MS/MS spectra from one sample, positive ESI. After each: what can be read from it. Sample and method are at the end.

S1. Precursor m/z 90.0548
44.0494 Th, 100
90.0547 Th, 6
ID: The ion is C3H8NO2+. RT 106 s. Energy setting: 50.

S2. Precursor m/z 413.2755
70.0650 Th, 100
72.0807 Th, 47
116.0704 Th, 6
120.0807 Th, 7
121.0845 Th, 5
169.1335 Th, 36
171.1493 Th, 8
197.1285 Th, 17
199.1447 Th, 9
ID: Likely formula C20H36N4O5 ([M+H]+, ion C20H37N4O5+). RT 106 s. Energy setting: 50.
Candidates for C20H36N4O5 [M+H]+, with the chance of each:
0.20 CC(C)C(NC(=O)C(NC(=O)C(NC(=O)C1CCCN1)C(C)C)C(C)C)C(=O)O (in silico)
0.80 not listed

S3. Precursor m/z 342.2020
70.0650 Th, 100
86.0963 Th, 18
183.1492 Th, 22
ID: Likely formula C16H27N3O5 ([M+H]+, ion C16H28N3O5+). RT 107 s. Energy setting: 50.

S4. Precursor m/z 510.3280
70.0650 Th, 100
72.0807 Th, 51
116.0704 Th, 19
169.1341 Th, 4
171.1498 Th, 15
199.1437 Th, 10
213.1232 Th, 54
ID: The ion is C25H44N5O6+. RT 107 s. Energy setting: 50.

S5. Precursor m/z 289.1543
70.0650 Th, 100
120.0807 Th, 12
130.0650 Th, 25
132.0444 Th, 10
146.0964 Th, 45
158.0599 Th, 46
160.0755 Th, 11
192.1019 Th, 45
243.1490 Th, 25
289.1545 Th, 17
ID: Likely formula C16H20N2O3 ([M+H]+, ion C16H21N2O3+). RT 108 s. Energy setting: 50.

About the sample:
Sample origin: Escherichia coli
Instrument: Thermo Orbitrap Exploris 240
Treatment: untreated growth control
Time: 2 h
Strain: clinical isolate
Material: culture supernatant
Sample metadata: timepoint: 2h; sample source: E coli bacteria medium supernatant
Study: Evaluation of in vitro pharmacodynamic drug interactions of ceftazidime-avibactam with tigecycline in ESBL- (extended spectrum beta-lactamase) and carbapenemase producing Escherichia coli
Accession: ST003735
